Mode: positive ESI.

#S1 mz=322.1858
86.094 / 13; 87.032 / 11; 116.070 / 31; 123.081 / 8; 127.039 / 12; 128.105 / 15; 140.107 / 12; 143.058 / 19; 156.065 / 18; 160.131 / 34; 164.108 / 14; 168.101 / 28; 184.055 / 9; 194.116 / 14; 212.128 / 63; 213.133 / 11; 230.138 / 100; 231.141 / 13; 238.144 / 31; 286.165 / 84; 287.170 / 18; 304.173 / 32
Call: Likely formula C14H27NO7 ([M+H]+, ion C14H28NO7+). Class: Carboxylic acids and derivatives. Estimated probability 0.96. Observed at 177 s.
Fragment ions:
- 116.070: C5H10NO2+
- 123.081: C8H11O+
- 127.039: C6H7O3+
- 140.107: C8H14NO+
- 156.065: C7H10NO3+
- 168.101: C9H14NO2+
- 194.116: C11H16NO2+
- 212.128: C11H18NO3+
- 230.138: C11H20NO4+
- 238.144: C13H20NO3+
- 286.165: C14H24NO5+
Candidates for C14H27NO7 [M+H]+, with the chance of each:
- CCOC(=O)C(CC(C)C)NCC(=O)C(O)C(O)C(O)CO (in silico) 10%
- other 90%

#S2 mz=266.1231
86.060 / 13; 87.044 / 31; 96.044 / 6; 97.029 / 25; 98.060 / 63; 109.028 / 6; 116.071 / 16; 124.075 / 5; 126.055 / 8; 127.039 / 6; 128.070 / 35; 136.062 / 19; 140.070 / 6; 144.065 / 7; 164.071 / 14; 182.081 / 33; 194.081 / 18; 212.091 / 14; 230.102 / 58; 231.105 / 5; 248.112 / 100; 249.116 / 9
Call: The ion is C10H20NO7+. Class: Carboxylic acids and derivatives. Estimated probability 1.00. Observed at 14 s.
Fragment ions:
- 86.060: C4H8NO+
- 87.044: C4H7O2+
- 96.044: C5H6NO+
- 97.029: C5H5O2+
- 98.060: C5H8NO+
- 109.028: C6H5O2+
- 116.071: C5H10NO2+
- 124.075: C7H10NO+
- 126.055: C6H8NO2+
- 127.039: C6H7O3+
- 128.070: C6H10NO2+
- 140.070: C7H10NO2+
- 144.065: C6H10NO3+
- 164.071: C9H10NO2+
- 182.081: C9H12NO3+
- 194.081: C10H12NO3+
- 212.091: C10H14NO4+
- 230.102: C10H16NO5+
- 248.112: C10H18NO6+

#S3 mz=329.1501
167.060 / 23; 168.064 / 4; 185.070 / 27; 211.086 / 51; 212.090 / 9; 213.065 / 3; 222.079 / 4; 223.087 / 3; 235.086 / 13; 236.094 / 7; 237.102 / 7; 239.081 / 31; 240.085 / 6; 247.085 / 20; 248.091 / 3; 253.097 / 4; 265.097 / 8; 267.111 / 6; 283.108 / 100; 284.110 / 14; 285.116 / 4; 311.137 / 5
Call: Likely formula C18H20N2O4 ([M+H]+, ion C18H21N2O4+). Class: Harmala alkaloids. Estimated probability 0.98. Observed at 230 s.
Fragment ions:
- 167.060: C11H7N2+
- 185.070: C11H9N2O+
- 211.086: C13H11N2O+
- 235.086: C15H11N2O+
- 237.102: C15H13N2O+
- 239.081: C14H11N2O2+
- 247.085: C13H13NO4+•
- 253.097: C15H13N2O2+
- 265.097: C16H13N2O2+
- 267.111: C16H15N2O2+
- 283.108: C16H15N2O3+
Candidates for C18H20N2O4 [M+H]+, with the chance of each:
- CCOC(CC(=O)c1nccc2c1[nH]c1ccccc12)C(O)CO (in silico) 12%
- other 88%

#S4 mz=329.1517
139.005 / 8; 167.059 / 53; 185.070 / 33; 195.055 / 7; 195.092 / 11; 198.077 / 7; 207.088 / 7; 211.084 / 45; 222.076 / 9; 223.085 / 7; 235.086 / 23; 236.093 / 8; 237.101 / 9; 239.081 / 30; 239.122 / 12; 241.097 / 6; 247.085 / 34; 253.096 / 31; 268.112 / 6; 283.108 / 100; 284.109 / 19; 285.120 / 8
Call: Likely formula C18H20N2O4 ([M+H]+, ion C18H21N2O4+). Class: Harmala alkaloids. Estimated probability 0.95. Observed at 224 s.
Fragment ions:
- 167.059: C11H7N2+
- 185.070: C11H9N2O+
- 195.055: C12H7N2O+
- 195.092: C13H11N2+
- 198.077: C9H12NO4+
- 211.084: C10H13NO4+•
- 222.076: C11H12NO4+
- 235.086: C15H11N2O+
- 237.101: C15H13N2O+
- 239.081: C14H11N2O2+
- 241.097: C14H13N2O2+
- 247.085: C13H13NO4+•
- 253.096: C15H13N2O2+
- 283.108: C16H15N2O3+
Candidates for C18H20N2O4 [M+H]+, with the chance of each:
- CCOC(CC(=O)c1nccc2c1[nH]c1ccccc12)C(O)CO (in silico) 12%
- other 88%

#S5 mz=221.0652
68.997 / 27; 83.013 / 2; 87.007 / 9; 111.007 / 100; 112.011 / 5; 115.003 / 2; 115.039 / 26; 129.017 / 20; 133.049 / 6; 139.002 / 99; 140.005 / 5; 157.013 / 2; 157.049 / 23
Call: Likely formula C8H12O7 ([M+H]+, ion C8H13O7+). Class: Carboxylic acids and derivatives. Estimated probability 1.00. Observed at 58 s.
Fragment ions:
- 68.997: C3HO2+
- 87.007: C3H3O3+
- 111.007: C5H3O3+
- 115.039: C5H7O3+
- 129.017: C5H5O4+
- 133.049: C5H9O4+
- 157.049: C7H9O4+
Candidates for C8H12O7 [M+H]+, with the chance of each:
- 2-(2-ethoxy-2-oxoethyl)-2-hydroxybutanedioic acid, CCOC(=O)CC(O)(CC(=O)O)C(=O)O 40%
- Citronensauredimethylester, COC(=O)CC(O)(CC(=O)OC)C(=O)O 4%
- 3-ethoxycarbonyl-3-hydroxypentanedioic acid, CCOC(=O)C(O)(CC(=O)O)CC(=O)O 3%
- other 53%

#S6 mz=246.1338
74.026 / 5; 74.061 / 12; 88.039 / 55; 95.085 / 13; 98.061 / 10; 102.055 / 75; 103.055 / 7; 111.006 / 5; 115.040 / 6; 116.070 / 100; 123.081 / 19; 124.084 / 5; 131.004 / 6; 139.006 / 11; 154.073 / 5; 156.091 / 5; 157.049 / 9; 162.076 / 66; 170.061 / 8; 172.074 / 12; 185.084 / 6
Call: Likely formula C11H19NO5 ([M+H]+, ion C11H20NO5+). Class: Carboxylic acids and derivatives. Estimated probability 0.92. Observed at 225 s.
Fragment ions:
- 74.061: C3H8NO+
- 88.039: C3H6NO2+
- 95.085: C7H11+
- 98.061: C5H8NO+
- 102.055: C4H8NO2+
- 103.055: C8H7+
- 115.040: C5H7O3+
- 116.070: C5H10NO2+
- 123.081: C8H11O+
- 162.076: C6H12NO4+

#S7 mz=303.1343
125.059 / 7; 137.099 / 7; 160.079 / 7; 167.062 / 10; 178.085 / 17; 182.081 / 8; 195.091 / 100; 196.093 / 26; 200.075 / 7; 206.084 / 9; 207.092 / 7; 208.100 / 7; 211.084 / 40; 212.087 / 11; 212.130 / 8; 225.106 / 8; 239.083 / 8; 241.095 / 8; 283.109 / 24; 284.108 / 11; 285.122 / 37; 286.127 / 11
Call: Best ion formula, uncertain: C16H19N2O4+. Estimated probability 0.57. Observed at 166 s.
Fragment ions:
- 125.059: C7H9O2+
- 178.085: C10H12NO2+
- 182.081: C9H12NO3+
- 195.091: C13H11N2+
- 207.092: C14H11N2+
- 211.084: C10H13NO4+•
- 239.083: C14H11N2O2+
- 285.122: C16H17N2O3+

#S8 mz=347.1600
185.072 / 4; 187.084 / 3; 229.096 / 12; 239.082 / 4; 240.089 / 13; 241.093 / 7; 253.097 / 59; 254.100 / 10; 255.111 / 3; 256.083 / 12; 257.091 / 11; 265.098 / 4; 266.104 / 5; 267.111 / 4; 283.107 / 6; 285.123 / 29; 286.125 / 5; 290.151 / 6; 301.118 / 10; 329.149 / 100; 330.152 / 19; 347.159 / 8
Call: Likely formula C18H22N2O5 ([M+H]+, ion C18H23N2O5+). Estimated probability 0.74. Observed at 209 s.
Fragment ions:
- 185.072: C11H9N2O+
- 229.096: C13H13N2O2+
- 240.089: C14H12N2O2+•
- 253.097: C15H13N2O2+
- 256.083: C14H12N2O3+•
- 257.091: C14H13N2O3+
- 265.098: C16H13N2O2+
- 266.104: C13H16NO5+
- 283.107: C16H15N2O3+
- 285.123: C16H17N2O3+
- 301.118: C16H17N2O4+
- 329.149: C18H21N2O4+
- 347.159: C18H23N2O5+ (precursor)

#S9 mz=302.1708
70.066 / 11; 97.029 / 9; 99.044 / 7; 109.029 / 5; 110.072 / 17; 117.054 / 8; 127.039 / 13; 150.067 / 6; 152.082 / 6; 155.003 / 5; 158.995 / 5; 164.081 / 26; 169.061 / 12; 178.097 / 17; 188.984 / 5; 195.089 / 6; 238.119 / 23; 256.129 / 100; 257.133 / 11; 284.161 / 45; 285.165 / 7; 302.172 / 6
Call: Ion C13H24N3O5+; neutral C13H23N3O5, RDBE 4; structure open. Observed at 31 s.
Fragment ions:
- 70.066: C4H8N+
- 97.029: C5H5O2+
- 99.044: C5H7O2+
- 109.029: C6H5O2+
- 110.072: C5H8N3+
- 117.054: C5H9O3+
- 127.039: C6H7O3+
- 150.067: C7H8N3O+
- 152.082: C7H10N3O+
- 164.081: C8H10N3O+
- 169.061: C7H9N2O3+
- 238.119: C11H16N3O3+
- 256.129: C11H18N3O4+
- 284.161: C13H22N3O4+
- 302.172: C13H24N3O5+ (precursor)

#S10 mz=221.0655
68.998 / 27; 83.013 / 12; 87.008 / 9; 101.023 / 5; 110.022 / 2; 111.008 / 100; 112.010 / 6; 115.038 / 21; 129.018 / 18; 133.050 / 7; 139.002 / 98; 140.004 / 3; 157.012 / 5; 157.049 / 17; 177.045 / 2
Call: Likely formula C8H12O7 ([M+H]+, ion C8H13O7+). Class: Carboxylic acids and derivatives. Estimated probability 1.00. Observed at 25 s.
Fragment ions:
- 68.998: C3HO2+
- 83.013: C4H3O2+
- 87.008: C3H3O3+
- 101.023: C4H5O3+
- 111.008: C5H3O3+
- 115.038: C5H7O3+
- 129.018: C5H5O4+
- 133.050: C5H9O4+
- 157.049: C7H9O4+
Candidates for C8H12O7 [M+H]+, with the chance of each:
- 2-(2-ethoxy-2-oxoethyl)-2-hydroxybutanedioic acid, CCOC(=O)CC(O)(CC(=O)O)C(=O)O 40%
- Citronensauredimethylester, COC(=O)CC(O)(CC(=O)OC)C(=O)O 4%
- 3-ethoxycarbonyl-3-hydroxypentanedioic acid, CCOC(=O)C(O)(CC(=O)O)CC(=O)O 3%
- other 53%

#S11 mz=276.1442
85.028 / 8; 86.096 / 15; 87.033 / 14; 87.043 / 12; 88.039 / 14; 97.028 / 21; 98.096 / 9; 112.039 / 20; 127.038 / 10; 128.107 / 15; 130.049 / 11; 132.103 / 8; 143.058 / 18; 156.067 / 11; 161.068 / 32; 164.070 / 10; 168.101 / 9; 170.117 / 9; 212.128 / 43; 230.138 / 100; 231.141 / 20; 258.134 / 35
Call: The ion is C12H22NO6+. Class: Carboxylic acids and derivatives. Estimated probability 1.00. Observed at 21 s.
Fragment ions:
- 85.028: C4H5O2+
- 86.096: C5H12N+
- 88.039: C3H6NO2+
- 97.028: C5H5O2+
- 98.096: C6H12N+
- 112.039: C5H6NO2+
- 128.107: C7H14NO+
- 130.049: C5H8NO3+
- 132.103: C6H14NO2+
- 164.070: C9H10NO2+
- 170.117: C9H16NO2+
- 212.128: C11H18NO3+
- 230.138: C11H20NO4+
- 258.134: C12H20NO5+

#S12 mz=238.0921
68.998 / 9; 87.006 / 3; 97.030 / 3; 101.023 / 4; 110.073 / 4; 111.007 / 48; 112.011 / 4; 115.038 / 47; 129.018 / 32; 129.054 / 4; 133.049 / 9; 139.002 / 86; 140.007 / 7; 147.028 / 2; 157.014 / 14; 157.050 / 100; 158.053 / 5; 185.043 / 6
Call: Likely formula C8H12O7 ([M+NH4]+, ion C8H16NO7+). Class: Carboxylic acids and derivatives. Estimated probability 0.99. Observed at 30 s.
Fragment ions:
- 68.998: C3HO2+
- 101.023: C4H5O3+
- 111.007: C5H3O3+
- 115.038: C5H7O3+
- 129.018: C5H5O4+
- 133.049: C5H9O4+
- 157.014: C6H5O5+
- 157.050: C7H9O4+
- 185.043: C8H9O5+
Candidates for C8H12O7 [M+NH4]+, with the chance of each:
- 2-(2-ethoxy-2-oxoethyl)-2-hydroxybutanedioic acid, CCOC(=O)CC(O)(CC(=O)O)C(=O)O 24%
- 3-ethoxycarbonyl-3-hydroxypentanedioic acid, CCOC(=O)C(O)(CC(=O)O)CC(=O)O 6%
- other 70%

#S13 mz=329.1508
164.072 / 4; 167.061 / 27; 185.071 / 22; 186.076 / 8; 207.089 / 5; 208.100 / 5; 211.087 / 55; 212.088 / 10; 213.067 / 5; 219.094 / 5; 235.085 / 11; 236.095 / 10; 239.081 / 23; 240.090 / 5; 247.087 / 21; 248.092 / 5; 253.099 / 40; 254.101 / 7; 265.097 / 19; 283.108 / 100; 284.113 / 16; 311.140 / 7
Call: Likely formula C18H20N2O4 ([M+H]+, ion C18H21N2O4+). Class: Harmala alkaloids. Estimated probability 0.97. Observed at 228 s.
Fragment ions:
- 167.061: C11H7N2+
- 185.071: C11H9N2O+
- 211.087: C13H11N2O+
- 235.085: C12H13NO4+•
- 236.095: C15H12N2O+•
- 239.081: C14H11N2O2+
- 247.087: C16H11N2O+
- 253.099: C15H13N2O2+
- 265.097: C16H13N2O2+
- 283.108: C16H15N2O3+
- 311.140: C18H19N2O3+
Candidates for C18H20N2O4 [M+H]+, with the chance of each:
- CCOC(CC(=O)c1nccc2c1[nH]c1ccccc12)C(O)CO (in silico) 12%
- other 88%

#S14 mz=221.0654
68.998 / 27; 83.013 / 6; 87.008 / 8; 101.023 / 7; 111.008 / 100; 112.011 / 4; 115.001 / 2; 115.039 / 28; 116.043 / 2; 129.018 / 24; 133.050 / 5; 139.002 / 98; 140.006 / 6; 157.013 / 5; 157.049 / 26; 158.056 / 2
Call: Likely formula C8H12O7 ([M+H]+, ion C8H13O7+). Class: Carboxylic acids and derivatives. Estimated probability 1.00. Observed at 24 s.
Fragment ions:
- 68.998: C3HO2+
- 83.013: C4H3O2+
- 87.008: C3H3O3+
- 101.023: C4H5O3+
- 111.008: C5H3O3+
- 115.039: C5H7O3+
- 129.018: C5H5O4+
- 133.050: C5H9O4+
- 157.013: C6H5O5+
- 157.049: C7H9O4+
Candidates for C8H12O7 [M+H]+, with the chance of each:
- 2-(2-ethoxy-2-oxoethyl)-2-hydroxybutanedioic acid, CCOC(=O)CC(O)(CC(=O)O)C(=O)O 40%
- Citronensauredimethylester, COC(=O)CC(O)(CC(=O)OC)C(=O)O 4%
- 3-ethoxycarbonyl-3-hydroxypentanedioic acid, CCOC(=O)C(O)(CC(=O)O)CC(=O)O 3%
- other 53%

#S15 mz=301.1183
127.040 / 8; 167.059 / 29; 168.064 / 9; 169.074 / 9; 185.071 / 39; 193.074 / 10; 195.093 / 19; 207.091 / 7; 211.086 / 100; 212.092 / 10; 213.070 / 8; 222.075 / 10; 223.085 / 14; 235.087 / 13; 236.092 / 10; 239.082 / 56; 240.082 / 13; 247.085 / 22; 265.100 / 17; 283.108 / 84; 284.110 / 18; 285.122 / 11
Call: The ion is C16H17N2O4+. Class: Harmala alkaloids. Estimated probability 1.00. Observed at 186 s.
Fragment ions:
- 127.040: C6H7O3+
- 185.071: C11H9N2O+
- 207.091: C14H11N2+
- 211.086: C13H11N2O+
- 223.085: C11H13NO4+•
- 235.087: C15H11N2O+
- 236.092: C12H14NO4+
- 239.082: C14H11N2O2+
- 247.085: C13H13NO4+•
- 283.108: C16H15N2O3+

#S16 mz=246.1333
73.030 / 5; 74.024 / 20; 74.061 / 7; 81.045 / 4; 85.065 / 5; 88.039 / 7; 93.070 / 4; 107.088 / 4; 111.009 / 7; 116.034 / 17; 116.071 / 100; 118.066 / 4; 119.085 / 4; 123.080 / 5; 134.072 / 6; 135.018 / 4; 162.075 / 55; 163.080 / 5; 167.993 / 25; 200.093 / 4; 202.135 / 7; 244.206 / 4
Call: Likely formula C11H19NO5 ([M+H]+, ion C11H20NO5+). Class: Carboxylic acids and derivatives. Estimated probability 0.93. Observed at 235 s.
Fragment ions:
- 74.024: C2H4NO2+
- 85.065: C5H9O+
- 88.039: C3H6NO2+
- 93.070: C7H9+
- 116.034: C4H6NO3+
- 116.071: C5H10NO2+
- 118.066: C8H8N+
- 119.085: C9H11+
- 123.080: C8H11O+
- 162.075: C6H12NO4+
- 200.093: C9H14NO4+

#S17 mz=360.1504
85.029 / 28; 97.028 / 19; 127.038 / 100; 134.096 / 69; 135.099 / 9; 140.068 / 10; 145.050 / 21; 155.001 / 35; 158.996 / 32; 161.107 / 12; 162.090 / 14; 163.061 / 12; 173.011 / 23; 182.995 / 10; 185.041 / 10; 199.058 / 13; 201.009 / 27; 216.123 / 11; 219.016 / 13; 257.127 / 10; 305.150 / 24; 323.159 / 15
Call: The ion is C12H26NO11+. Estimated probability 0.99. Observed at 37 s.
Fragment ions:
- 85.029: C4H5O2+
- 97.028: C5H5O2+
- 127.038: C6H7O3+
- 145.050: C6H9O4+
- 216.123: C10H18NO4+

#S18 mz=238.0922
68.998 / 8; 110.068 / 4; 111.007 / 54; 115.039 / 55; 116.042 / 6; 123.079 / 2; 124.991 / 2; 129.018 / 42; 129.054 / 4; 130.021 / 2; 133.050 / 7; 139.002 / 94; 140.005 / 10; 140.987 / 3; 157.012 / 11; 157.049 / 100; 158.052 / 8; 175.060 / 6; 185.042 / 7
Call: Likely formula C8H12O7 ([M+NH4]+, ion C8H16NO7+). Class: Carboxylic acids and derivatives. Estimated probability 0.98. Observed at 29 s.
Fragment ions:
- 68.998: C3HO2+
- 111.007: C5H3O3+
- 115.039: C5H7O3+
- 129.018: C5H5O4+
- 129.054: C6H9O3+
- 133.050: C5H9O4+
- 157.049: C7H9O4+
- 175.060: C7H11O5+
Candidates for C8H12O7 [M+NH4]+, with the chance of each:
- 2-(2-ethoxy-2-oxoethyl)-2-hydroxybutanedioic acid, CCOC(=O)CC(O)(CC(=O)O)C(=O)O 24%
- 3-ethoxycarbonyl-3-hydroxypentanedioic acid, CCOC(=O)C(O)(CC(=O)O)CC(=O)O 6%
- other 70%

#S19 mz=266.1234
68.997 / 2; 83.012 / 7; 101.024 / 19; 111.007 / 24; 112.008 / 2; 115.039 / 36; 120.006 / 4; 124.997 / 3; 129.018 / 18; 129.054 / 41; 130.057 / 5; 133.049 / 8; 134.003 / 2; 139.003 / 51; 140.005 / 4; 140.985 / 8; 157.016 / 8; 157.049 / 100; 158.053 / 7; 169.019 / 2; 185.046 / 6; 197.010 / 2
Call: Likely formula C10H16O7 ([M+NH4]+, ion C10H20NO7+). Class: Carboxylic acids and derivatives. Estimated probability 0.94. Observed at 213 s.
Fragment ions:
- 83.012: C4H3O2+
- 101.024: C4H5O3+
- 111.007: C5H3O3+
- 115.039: C5H7O3+
- 129.018: C5H5O4+
- 129.054: C6H9O3+
- 133.049: C5H9O4+
- 157.049: C7H9O4+
Candidates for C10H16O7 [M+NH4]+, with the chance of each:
- 5-ethoxy-3-ethoxycarbonyl-3-hydroxy-5-oxopentanoic acid, CCOC(=O)CC(O)(CC(=O)O)C(=O)OCC 28%
- CCOC(=O)CC(O)(CC(=O)OCC)C(=O)O 11%
- 2-ethoxy-2-(2-ethoxy-2-oxoethyl)butanedioic acid, CCOC(=O)CC(CC(=O)O)(OCC)C(=O)O 4%
- 3-ethoxycarbonyl-3,5-dimethoxy-5-oxopentanoic acid, CCOC(=O)C(CC(=O)O)(CC(=O)OC)OC 3%
- other 54%

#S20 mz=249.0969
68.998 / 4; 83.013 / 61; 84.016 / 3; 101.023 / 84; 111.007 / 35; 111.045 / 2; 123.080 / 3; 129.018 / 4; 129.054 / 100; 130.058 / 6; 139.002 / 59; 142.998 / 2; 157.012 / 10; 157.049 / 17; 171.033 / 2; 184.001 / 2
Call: Level 4: C10H16O7 | [M+H]+. Observed at 194 s.
Fragment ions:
- 83.013: C4H3O2+
- 101.023: C4H5O3+
- 111.007: C5H3O3+
- 129.018: C5H5O4+
- 129.054: C6H9O3+
- 157.049: C7H9O4+

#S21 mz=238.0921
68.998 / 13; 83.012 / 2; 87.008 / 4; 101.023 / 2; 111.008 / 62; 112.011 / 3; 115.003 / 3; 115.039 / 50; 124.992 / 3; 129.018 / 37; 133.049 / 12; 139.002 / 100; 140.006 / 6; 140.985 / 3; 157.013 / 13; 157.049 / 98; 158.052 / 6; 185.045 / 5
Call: Likely formula C8H12O7 ([M+NH4]+, ion C8H16NO7+). Class: Carboxylic acids and derivatives. Estimated probability 1.00. Observed at 43 s.
Fragment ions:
- 68.998: C3HO2+
- 111.008: C5H3O3+
- 115.039: C5H7O3+
- 129.018: C5H5O4+
- 133.049: C5H9O4+
- 157.013: C6H5O5+
- 157.049: C7H9O4+
- 185.045: C8H9O5+
Candidates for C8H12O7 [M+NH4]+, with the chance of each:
- 2-(2-ethoxy-2-oxoethyl)-2-hydroxybutanedioic acid, CCOC(=O)CC(O)(CC(=O)O)C(=O)O 24%
- 3-ethoxycarbonyl-3-hydroxypentanedioic acid, CCOC(=O)C(O)(CC(=O)O)CC(=O)O 6%
- other 70%

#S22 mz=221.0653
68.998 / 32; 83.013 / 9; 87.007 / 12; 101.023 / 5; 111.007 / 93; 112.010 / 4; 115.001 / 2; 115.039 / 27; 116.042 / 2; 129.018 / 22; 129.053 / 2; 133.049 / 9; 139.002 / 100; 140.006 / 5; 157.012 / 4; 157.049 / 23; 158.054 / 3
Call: Likely formula C8H12O7 ([M+H]+, ion C8H13O7+). Class: Carboxylic acids and derivatives. Estimated probability 1.00. Observed at 38 s.
Fragment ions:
- 68.998: C3HO2+
- 83.013: C4H3O2+
- 87.007: C3H3O3+
- 101.023: C4H5O3+
- 111.007: C5H3O3+
- 115.039: C5H7O3+
- 129.018: C5H5O4+
- 133.049: C5H9O4+
- 157.012: C6H5O5+
- 157.049: C7H9O4+
Candidates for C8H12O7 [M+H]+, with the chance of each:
- 2-(2-ethoxy-2-oxoethyl)-2-hydroxybutanedioic acid, CCOC(=O)CC(O)(CC(=O)O)C(=O)O 40%
- Citronensauredimethylester, COC(=O)CC(O)(CC(=O)OC)C(=O)O 4%
- 3-ethoxycarbonyl-3-hydroxypentanedioic acid, CCOC(=O)C(O)(CC(=O)O)CC(=O)O 3%
- other 53%

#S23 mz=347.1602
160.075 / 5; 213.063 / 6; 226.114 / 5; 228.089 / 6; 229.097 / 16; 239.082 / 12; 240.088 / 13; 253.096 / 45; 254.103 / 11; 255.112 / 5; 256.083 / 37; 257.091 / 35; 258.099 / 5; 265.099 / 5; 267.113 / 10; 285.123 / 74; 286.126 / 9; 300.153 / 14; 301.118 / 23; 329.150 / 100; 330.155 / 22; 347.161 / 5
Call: Likely formula C18H22N2O5 ([M+H]+, ion C18H23N2O5+). Estimated probability 0.74. Observed at 195 s.
Fragment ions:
- 229.097: C13H13N2O2+
- 240.088: C14H12N2O2+•
- 253.096: C15H13N2O2+
- 254.103: C12H16NO5+
- 255.112: C15H15N2O2+
- 256.083: C14H12N2O3+•
- 257.091: C14H13N2O3+
- 267.113: C16H15N2O2+
- 285.123: C16H17N2O3+
- 301.118: C16H17N2O4+
- 329.150: C18H21N2O4+
- 347.161: C18H23N2O5+ (precursor)

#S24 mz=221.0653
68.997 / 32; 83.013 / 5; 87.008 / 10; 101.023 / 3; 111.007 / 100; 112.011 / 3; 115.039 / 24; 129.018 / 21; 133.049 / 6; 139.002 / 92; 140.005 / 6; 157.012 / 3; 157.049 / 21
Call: Likely formula C8H12O7 ([M+H]+, ion C8H13O7+). Class: Carboxylic acids and derivatives. Estimated probability 1.00. Observed at 56 s.
Fragment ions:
- 68.997: C3HO2+
- 83.013: C4H3O2+
- 87.008: C3H3O3+
- 111.007: C5H3O3+
- 115.039: C5H7O3+
- 129.018: C5H5O4+
- 133.049: C5H9O4+
- 157.049: C7H9O4+
Candidates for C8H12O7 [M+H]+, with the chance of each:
- 2-(2-ethoxy-2-oxoethyl)-2-hydroxybutanedioic acid, CCOC(=O)CC(O)(CC(=O)O)C(=O)O 40%
- Citronensauredimethylester, COC(=O)CC(O)(CC(=O)OC)C(=O)O 4%
- 3-ethoxycarbonyl-3-hydroxypentanedioic acid, CCOC(=O)C(O)(CC(=O)O)CC(=O)O 3%
- other 53%

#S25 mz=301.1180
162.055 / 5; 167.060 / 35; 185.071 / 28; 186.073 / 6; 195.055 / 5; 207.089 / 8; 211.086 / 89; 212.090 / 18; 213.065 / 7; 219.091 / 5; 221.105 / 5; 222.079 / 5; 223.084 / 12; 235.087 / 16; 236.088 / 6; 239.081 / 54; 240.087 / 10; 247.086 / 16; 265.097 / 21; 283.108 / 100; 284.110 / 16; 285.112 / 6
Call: The ion is C16H17N2O4+. Class: Harmala alkaloids. Estimated probability 1.00. Observed at 189 s.
Fragment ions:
- 162.055: C9H8NO2+
- 167.060: C11H7N2+
- 185.071: C11H9N2O+
- 195.055: C12H7N2O+
- 211.086: C13H11N2O+
- 213.065: C12H9N2O2+
- 219.091: C15H11N2+
- 223.084: C11H13NO4+•
- 235.087: C15H11N2O+
- 239.081: C14H11N2O2+
- 247.086: C16H11N2O+
- 265.097: C16H13N2O2+
- 283.108: C16H15N2O3+

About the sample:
Source given for the study: food metagenome
Instrument: maXis
Preparation in this study: Ethanol extraction; C18 reversed-phase UHPLC; Bruker maXis Impact QTOF, positive polarity, LC-MS and LC-MS/MS.
Sample metadata: extract: ethanol; setting: Amazon food; material: food; method: C18 RP-UHPLC, maXis Impact, positive mode; food: Plantain with butter and sugar
Title: UrbanizationGradient Foods
